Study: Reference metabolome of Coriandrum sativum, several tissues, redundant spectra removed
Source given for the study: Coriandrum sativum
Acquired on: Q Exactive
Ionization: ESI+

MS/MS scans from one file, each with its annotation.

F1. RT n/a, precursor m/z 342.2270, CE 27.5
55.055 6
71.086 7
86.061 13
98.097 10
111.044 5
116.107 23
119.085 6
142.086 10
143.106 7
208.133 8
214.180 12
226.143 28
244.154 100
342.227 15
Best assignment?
Ion formula probably C18H32NO5+.
Assigned peaks: 342.227 = C18H32NO5+ (precursor); 244.154 = C12H22NO4+; 226.143 = C12H20NO3+; 214.180 = C12H24NO2+; 208.133 = C12H18NO2+; 143.106 = C8H15O2+; 142.086 = C7H12NO2+; 119.085 = C9H11+; 116.107 = C6H14NO+; 111.044 = C6H7O2+; 98.097 = C6H12N+; 86.061 = C4H8NO+; 71.086 = C5H11+; 55.055 = C4H7+

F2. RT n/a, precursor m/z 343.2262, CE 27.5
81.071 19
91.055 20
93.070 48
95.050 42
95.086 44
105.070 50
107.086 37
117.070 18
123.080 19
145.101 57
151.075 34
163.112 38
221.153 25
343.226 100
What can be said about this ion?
Ion formula C22H31O3+; adduct and structure open.
Assigned peaks: 343.226 = C22H31O3+ (precursor); 221.153 = C14H21O2+; 163.112 = C11H15O+; 151.075 = C9H11O2+; 145.101 = C11H13+; 123.080 = C8H11O+; 117.070 = C9H9+; 107.086 = C8H11+; 105.070 = C8H9+; 95.086 = C7H11+; 95.050 = C6H7O+; 93.070 = C7H9+; 91.055 = C7H7+; 81.071 = C6H9+

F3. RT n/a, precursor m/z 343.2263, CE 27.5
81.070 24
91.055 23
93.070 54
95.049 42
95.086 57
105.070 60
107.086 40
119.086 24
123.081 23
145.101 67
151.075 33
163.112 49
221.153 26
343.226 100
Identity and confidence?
Ion formula C22H31O3+; adduct and structure open.
Assigned peaks: 343.226 = C22H31O3+ (precursor); 221.153 = C14H21O2+; 163.112 = C11H15O+; 151.075 = C9H11O2+; 145.101 = C11H13+; 123.081 = C8H11O+; 119.086 = C9H11+; 107.086 = C8H11+; 105.070 = C8H9+; 95.086 = C7H11+; 95.049 = C6H7O+; 93.070 = C7H9+; 91.055 = C7H7+; 81.070 = C6H9+

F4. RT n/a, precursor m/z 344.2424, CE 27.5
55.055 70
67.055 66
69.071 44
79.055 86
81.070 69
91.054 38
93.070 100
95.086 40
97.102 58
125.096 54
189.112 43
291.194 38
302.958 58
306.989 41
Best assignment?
Ion formula C18H34NO5+; adduct and structure open.
Assigned peaks: 189.112 = C9H17O4+; 125.096 = C8H13O+; 97.102 = C7H13+; 95.086 = C7H11+; 93.070 = C7H9+; 91.054 = C7H7+; 81.070 = C6H9+; 79.055 = C6H7+; 69.071 = C5H9+; 67.055 = C5H7+; 55.055 = C4H7+

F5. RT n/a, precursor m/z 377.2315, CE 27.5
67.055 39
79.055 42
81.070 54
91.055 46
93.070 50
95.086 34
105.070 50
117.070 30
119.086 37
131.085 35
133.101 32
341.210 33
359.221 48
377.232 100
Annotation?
Ion formula C22H33O5+; adduct and structure open.
Assigned peaks: 377.232 = C22H33O5+ (precursor); 359.221 = C22H31O4+; 133.101 = C10H13+; 131.085 = C10H11+; 119.086 = C9H11+; 117.070 = C9H9+; 105.070 = C8H9+; 95.086 = C7H11+; 93.070 = C7H9+; 91.055 = C7H7+; 81.070 = C6H9+; 79.055 = C6H7+; 67.055 = C5H7+

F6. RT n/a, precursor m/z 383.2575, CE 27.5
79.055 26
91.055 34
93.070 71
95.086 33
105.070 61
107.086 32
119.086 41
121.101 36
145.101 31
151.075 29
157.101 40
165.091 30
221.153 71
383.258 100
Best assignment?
Likely formula C25H34O3 ([M+H]+, ion C25H35O3+). Class: Prenol lipids.
Possible structures for C25H34O3 [M+H]+ (probability): 5,6-epoxy-3-hydroxy-5,6-dihydro-12'-apo-beta-caroten-12'-al, CC(C=O)=CC=CC=C(C)C=CC=C(C)C=CC12OC1(C)CC(O)CC2(C)C: 0.25; CC(C=O)=CC=CC=C(C)C=CC=C(C)C=C=C1C(C)(C)CC(O)CC1(C)O: 0.04; CC(C=CC=C(C)C=CC1=C(C)C(=O)C(O)CC1(C)C)=CC=CC=C(C)CO (in silico): 0.03; something else: 0.68
Assigned peaks: 383.258 = C25H35O3+ (precursor); 221.153 = C14H21O2+; 165.091 = C10H13O2+; 157.101 = C12H13+; 151.075 = C9H11O2+; 145.101 = C11H13+; 121.101 = C9H13+; 119.086 = C9H11+; 107.086 = C8H11+; 105.070 = C8H9+; 95.086 = C7H11+; 93.070 = C7H9+; 91.055 = C7H7+; 79.055 = C6H7+

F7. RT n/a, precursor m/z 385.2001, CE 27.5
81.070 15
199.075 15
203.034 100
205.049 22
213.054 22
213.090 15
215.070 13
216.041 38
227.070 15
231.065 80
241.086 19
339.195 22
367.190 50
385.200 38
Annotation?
Ion formula C23H29O5+; adduct and structure open.
Assigned peaks: 385.200 = C23H29O5+ (precursor); 367.190 = C23H27O4+; 339.195 = C22H27O3+; 241.086 = C15H13O3+; 231.065 = C13H11O4+; 227.070 = C14H11O3+; 216.041 = C12H8O4+•; 215.070 = C13H11O3+; 213.054 = C13H9O3+; 205.049 = C11H9O4+; 203.034 = C11H7O4+; 199.075 = C13H11O2+; 81.070 = C6H9+

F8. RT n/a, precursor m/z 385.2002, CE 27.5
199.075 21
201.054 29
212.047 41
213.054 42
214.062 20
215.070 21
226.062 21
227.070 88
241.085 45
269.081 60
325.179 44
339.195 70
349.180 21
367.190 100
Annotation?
Ion formula C23H29O5+; adduct and structure open.
Assigned peaks: 367.190 = C23H27O4+; 349.180 = C23H25O3+; 339.195 = C22H27O3+; 325.179 = C21H25O3+; 269.081 = C16H13O4+; 241.085 = C15H13O3+; 227.070 = C14H11O3+; 226.062 = C14H10O3+•; 215.070 = C13H11O3+; 214.062 = C13H10O3+•; 213.054 = C13H9O3+; 212.047 = C13H8O3+•; 201.054 = C12H9O3+; 199.075 = C13H11O2+

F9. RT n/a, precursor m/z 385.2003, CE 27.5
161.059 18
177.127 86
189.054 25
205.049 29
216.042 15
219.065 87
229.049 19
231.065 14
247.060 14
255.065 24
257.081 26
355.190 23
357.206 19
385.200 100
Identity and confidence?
Ion formula probably C23H29O5+.
Assigned peaks: 385.200 = C23H29O5+ (precursor); 357.206 = C22H29O4+; 355.190 = C22H27O4+; 257.081 = C15H13O4+; 255.065 = C15H11O4+; 247.060 = C13H11O5+; 231.065 = C13H11O4+; 229.049 = C13H9O4+; 219.065 = C12H11O4+; 216.042 = C12H8O4+•; 205.049 = C11H9O4+; 189.054 = C11H9O3+; 177.127 = C12H17O+; 161.059 = C10H9O2+

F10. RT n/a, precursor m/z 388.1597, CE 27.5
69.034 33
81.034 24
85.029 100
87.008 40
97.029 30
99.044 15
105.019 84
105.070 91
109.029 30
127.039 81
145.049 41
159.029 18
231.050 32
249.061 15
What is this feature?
Likely formula C17H22O9 ([M+NH4]+, ion C17H26NO9+). Class: Organooxygen compounds.
Possible structures for C17H22O9 [M+NH4]+ (probability): O=C(O)CC(=O)OCC1OC(OCCc2ccccc2)C(O)C(O)C1O (in silico): 0.15; something else: 0.85
Assigned peaks: 249.061 = C9H13O8+; 231.050 = C9H11O7+; 159.029 = C6H7O5+; 145.049 = C6H9O4+; 127.039 = C6H7O3+; 109.029 = C6H5O2+; 105.070 = C8H9+; 105.019 = C3H5O4+; 99.044 = C5H7O2+; 97.029 = C5H5O2+; 87.008 = C3H3O3+; 85.029 = C4H5O2+; 81.034 = C5H5O+; 69.034 = C4H5O+

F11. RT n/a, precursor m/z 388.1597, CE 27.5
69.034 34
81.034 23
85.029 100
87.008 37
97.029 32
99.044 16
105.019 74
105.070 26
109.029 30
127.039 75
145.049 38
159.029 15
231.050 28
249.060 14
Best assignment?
Likely formula C17H22O9 ([M+NH4]+, ion C17H26NO9+). Class: Organooxygen compounds.
Possible structures for C17H22O9 [M+NH4]+ (probability): O=C(O)CC(=O)OCC1OC(OCCc2ccccc2)C(O)C(O)C1O (in silico): 0.15; something else: 0.85
Assigned peaks: 249.060 = C9H13O8+; 231.050 = C9H11O7+; 159.029 = C6H7O5+; 145.049 = C6H9O4+; 127.039 = C6H7O3+; 109.029 = C6H5O2+; 105.070 = C8H9+; 105.019 = C3H5O4+; 99.044 = C5H7O2+; 97.029 = C5H5O2+; 87.008 = C3H3O3+; 85.029 = C4H5O2+; 81.034 = C5H5O+; 69.034 = C4H5O+

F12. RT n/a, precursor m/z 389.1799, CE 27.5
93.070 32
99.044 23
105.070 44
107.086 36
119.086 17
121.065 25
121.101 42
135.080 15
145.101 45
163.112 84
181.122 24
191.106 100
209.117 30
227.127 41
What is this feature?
Likely formula C18H28O9 ([M+H]+, ion C18H29O9+).
Assigned peaks: 227.127 = C12H19O4+; 209.117 = C12H17O3+; 191.106 = C12H15O2+; 181.122 = C11H17O2+; 163.112 = C11H15O+; 145.101 = C11H13+; 135.080 = C9H11O+; 121.101 = C9H13+; 121.065 = C8H9O+; 119.086 = C9H11+; 107.086 = C8H11+; 105.070 = C8H9+; 99.044 = C5H7O2+; 93.070 = C7H9+

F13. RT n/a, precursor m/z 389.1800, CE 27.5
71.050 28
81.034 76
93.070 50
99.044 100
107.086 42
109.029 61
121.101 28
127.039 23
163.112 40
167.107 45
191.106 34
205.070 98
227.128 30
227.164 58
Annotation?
Likely formula C18H28O9 ([M+H]+, ion C18H29O9+).
Assigned peaks: 227.164 = C13H23O3+; 227.128 = C12H19O4+; 205.070 = C8H13O6+; 191.106 = C12H15O2+; 167.107 = C10H15O2+; 163.112 = C11H15O+; 127.039 = C6H7O3+; 121.101 = C9H13+; 109.029 = C6H5O2+; 107.086 = C8H11+; 99.044 = C5H7O2+; 93.070 = C7H9+; 81.034 = C5H5O+; 71.050 = C4H7O+

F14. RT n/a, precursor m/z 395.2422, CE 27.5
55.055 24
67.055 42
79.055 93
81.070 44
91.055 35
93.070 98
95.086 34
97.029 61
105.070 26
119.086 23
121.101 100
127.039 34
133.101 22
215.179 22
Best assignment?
Ion formula C22H35O6+; adduct and structure open.
Assigned peaks: 215.179 = C16H23+; 133.101 = C10H13+; 127.039 = C6H7O3+; 121.101 = C9H13+; 119.086 = C9H11+; 105.070 = C8H9+; 97.029 = C5H5O2+; 95.086 = C7H11+; 93.070 = C7H9+; 91.055 = C7H7+; 81.070 = C6H9+; 79.055 = C6H7+; 67.055 = C5H7+; 55.055 = C4H7+

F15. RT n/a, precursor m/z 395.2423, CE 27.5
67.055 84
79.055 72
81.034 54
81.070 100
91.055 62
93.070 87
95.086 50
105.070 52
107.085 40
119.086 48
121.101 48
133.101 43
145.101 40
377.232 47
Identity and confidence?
Ion formula C22H35O6+; adduct and structure open.
Assigned peaks: 377.232 = C22H33O5+; 145.101 = C11H13+; 133.101 = C10H13+; 121.101 = C9H13+; 119.086 = C9H11+; 107.085 = C8H11+; 105.070 = C8H9+; 95.086 = C7H11+; 93.070 = C7H9+; 91.055 = C7H7+; 81.070 = C6H9+; 81.034 = C5H5O+; 79.055 = C6H7+; 67.055 = C5H7+

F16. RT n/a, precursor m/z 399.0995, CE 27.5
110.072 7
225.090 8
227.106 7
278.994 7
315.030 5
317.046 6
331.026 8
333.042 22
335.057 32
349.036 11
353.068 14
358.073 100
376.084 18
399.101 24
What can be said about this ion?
No confident match or formula.

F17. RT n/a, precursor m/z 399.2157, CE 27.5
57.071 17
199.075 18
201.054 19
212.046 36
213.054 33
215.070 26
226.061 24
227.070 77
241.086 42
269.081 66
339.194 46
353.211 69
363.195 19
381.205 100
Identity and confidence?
Ion formula C24H31O5+; adduct and structure open.
Assigned peaks: 381.205 = C24H29O4+; 363.195 = C24H27O3+; 353.211 = C23H29O3+; 269.081 = C16H13O4+; 241.086 = C15H13O3+; 227.070 = C14H11O3+; 215.070 = C13H11O3+; 213.054 = C13H9O3+; 212.046 = C13H8O3+•; 201.054 = C12H9O3+; 199.075 = C13H11O2+; 57.071 = C4H9+

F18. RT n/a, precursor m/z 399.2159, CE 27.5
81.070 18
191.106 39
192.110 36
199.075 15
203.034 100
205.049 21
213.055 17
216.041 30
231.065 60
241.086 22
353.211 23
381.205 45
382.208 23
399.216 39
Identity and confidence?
Ion formula C24H31O5+; adduct and structure open.
Assigned peaks: 399.216 = C24H31O5+ (precursor); 381.205 = C24H29O4+; 353.211 = C23H29O3+; 241.086 = C15H13O3+; 231.065 = C13H11O4+; 216.041 = C12H8O4+•; 213.055 = C13H9O3+; 205.049 = C11H9O4+; 203.034 = C11H7O4+; 199.075 = C13H11O2+; 191.106 = C12H15O2+; 81.070 = C6H9+

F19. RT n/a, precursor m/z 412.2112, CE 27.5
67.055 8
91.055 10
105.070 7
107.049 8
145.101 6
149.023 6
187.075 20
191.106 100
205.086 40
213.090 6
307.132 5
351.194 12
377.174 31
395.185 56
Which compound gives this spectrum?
Likely formula C24H26O5 ([M+NH4]+, ion C24H30NO5+).
Assigned peaks: 395.185 = C24H27O5+; 377.174 = C24H25O4+; 213.090 = C14H13O2+; 205.086 = C12H13O3+; 191.106 = C12H15O2+; 187.075 = C12H11O2+; 149.023 = C8H5O3+; 145.101 = C11H13+; 107.049 = C7H7O+; 105.070 = C8H9+; 91.055 = C7H7+; 67.055 = C5H7+

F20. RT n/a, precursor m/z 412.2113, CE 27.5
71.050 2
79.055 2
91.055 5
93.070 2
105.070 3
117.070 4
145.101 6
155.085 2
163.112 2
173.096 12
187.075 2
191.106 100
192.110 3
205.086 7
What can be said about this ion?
Ion formula C24H30NO5+; adduct and structure open.
Assigned peaks: 205.086 = C12H13O3+; 191.106 = C12H15O2+; 173.096 = C12H13O+; 145.101 = C11H13+; 91.055 = C7H7+

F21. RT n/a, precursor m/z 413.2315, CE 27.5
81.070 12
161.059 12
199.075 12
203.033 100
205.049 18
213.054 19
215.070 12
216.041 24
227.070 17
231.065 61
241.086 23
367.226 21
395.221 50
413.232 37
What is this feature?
Ion formula C25H33O5+; adduct and structure open.
Assigned peaks: 413.232 = C25H33O5+ (precursor); 395.221 = C25H31O4+; 367.226 = C24H31O3+; 241.086 = C15H13O3+; 231.065 = C13H11O4+; 227.070 = C14H11O3+; 216.041 = C12H8O4+•; 215.070 = C13H11O3+; 213.054 = C13H9O3+; 205.049 = C11H9O4+; 203.033 = C11H7O4+; 199.075 = C13H11O2+; 161.059 = C10H9O2+; 81.070 = C6H9+

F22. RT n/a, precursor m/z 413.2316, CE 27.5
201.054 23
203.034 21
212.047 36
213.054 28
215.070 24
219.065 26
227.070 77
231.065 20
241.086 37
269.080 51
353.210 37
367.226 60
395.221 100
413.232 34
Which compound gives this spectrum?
Ion formula C25H33O5+; adduct and structure open.
Assigned peaks: 413.232 = C25H33O5+ (precursor); 395.221 = C25H31O4+; 367.226 = C24H31O3+; 353.210 = C23H29O3+; 269.080 = C16H13O4+; 241.086 = C15H13O3+; 231.065 = C13H11O4+; 227.070 = C14H11O3+; 219.065 = C12H11O4+; 215.070 = C13H11O3+; 213.054 = C13H9O3+; 212.047 = C13H8O3+•; 203.034 = C11H7O4+; 201.054 = C12H9O3+

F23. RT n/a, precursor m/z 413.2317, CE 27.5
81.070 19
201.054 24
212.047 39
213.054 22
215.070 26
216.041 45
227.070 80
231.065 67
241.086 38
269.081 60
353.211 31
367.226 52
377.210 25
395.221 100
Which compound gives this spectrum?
Ion formula C25H33O5+; adduct and structure open.
Assigned peaks: 395.221 = C25H31O4+; 367.226 = C24H31O3+; 353.211 = C23H29O3+; 269.081 = C16H13O4+; 241.086 = C15H13O3+; 231.065 = C13H11O4+; 227.070 = C14H11O3+; 216.041 = C12H8O4+•; 215.070 = C13H11O3+; 213.054 = C13H9O3+; 212.047 = C13H8O3+•; 201.054 = C12H9O3+; 81.070 = C6H9+

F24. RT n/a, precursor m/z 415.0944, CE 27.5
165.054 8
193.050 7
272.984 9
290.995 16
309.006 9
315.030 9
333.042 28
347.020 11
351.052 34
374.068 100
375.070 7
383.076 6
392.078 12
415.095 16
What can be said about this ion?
Unknown.

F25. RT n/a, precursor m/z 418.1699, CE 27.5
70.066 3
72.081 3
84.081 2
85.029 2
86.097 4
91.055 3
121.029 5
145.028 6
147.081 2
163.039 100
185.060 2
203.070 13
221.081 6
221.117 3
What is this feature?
Likely formula C18H24O10 ([M+NH4]+, ion C18H28NO10+).
Possible structures for C18H24O10 [M+NH4]+ (probability): CC(COC(=O)C=Cc1ccc(O)c(O)c1)OC1OC(CO)C(O)C(O)C1O: 0.27; CC(CO)OC1OC(COC(=O)C=Cc2ccc(O)c(O)c2)C(O)C(O)C1O: 0.09; something else: 0.64
Assigned peaks: 221.081 = C12H13O4+; 203.070 = C12H11O3+; 163.039 = C9H7O3+; 145.028 = C9H5O2+; 121.029 = C7H5O2+

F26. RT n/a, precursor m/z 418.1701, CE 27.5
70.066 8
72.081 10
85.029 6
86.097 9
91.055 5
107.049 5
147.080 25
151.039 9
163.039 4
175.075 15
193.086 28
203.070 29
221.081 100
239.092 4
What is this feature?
Ion formula C18H28NO10+; adduct and structure open.
Assigned peaks: 239.092 = C12H15O5+; 221.081 = C12H13O4+; 203.070 = C12H11O3+; 193.086 = C11H13O3+; 175.075 = C11H11O2+; 163.039 = C9H7O3+; 151.039 = C8H7O3+; 147.080 = C10H11O+; 107.049 = C7H7O+; 91.055 = C7H7+; 85.029 = C4H5O2+

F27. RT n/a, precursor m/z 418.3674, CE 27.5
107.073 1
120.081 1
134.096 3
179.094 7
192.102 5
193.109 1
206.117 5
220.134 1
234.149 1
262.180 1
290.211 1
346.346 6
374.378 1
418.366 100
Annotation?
No annotation.

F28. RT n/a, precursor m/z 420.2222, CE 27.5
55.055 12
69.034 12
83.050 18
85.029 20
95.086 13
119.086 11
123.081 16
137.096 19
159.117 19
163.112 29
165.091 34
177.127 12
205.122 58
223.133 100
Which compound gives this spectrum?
Likely formula C19H30O9 ([M+NH4]+, ion C19H34NO9+).
Assigned peaks: 223.133 = C13H19O3+; 205.122 = C13H17O2+; 177.127 = C12H17O+; 165.091 = C10H13O2+; 163.112 = C11H15O+; 159.117 = C12H15+; 137.096 = C9H13O+; 123.081 = C8H11O+; 119.086 = C9H11+; 95.086 = C7H11+; 85.029 = C4H5O2+; 83.050 = C5H7O+; 69.034 = C4H5O+; 55.055 = C4H7+

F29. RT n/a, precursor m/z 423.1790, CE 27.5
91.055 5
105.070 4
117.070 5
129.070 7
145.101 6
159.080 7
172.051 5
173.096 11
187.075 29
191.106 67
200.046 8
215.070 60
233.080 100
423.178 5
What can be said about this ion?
Ion formula C25H27O6+; adduct and structure open.
Assigned peaks: 423.178 = C25H27O6+ (precursor); 233.080 = C13H13O4+; 215.070 = C13H11O3+; 191.106 = C12H15O2+; 187.075 = C12H11O2+; 173.096 = C12H13O+; 159.080 = C11H11O+; 145.101 = C11H13+; 129.070 = C10H9+; 117.070 = C9H9+; 91.055 = C7H7+

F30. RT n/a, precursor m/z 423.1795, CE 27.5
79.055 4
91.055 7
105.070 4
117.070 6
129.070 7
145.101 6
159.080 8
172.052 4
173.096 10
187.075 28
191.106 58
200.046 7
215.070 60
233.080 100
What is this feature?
Ion formula C25H27O6+; adduct and structure open.
Assigned peaks: 233.080 = C13H13O4+; 215.070 = C13H11O3+; 191.106 = C12H15O2+; 187.075 = C12H11O2+; 173.096 = C12H13O+; 159.080 = C11H11O+; 145.101 = C11H13+; 129.070 = C10H9+; 117.070 = C9H9+; 105.070 = C8H9+; 91.055 = C7H7+; 79.055 = C6H7+
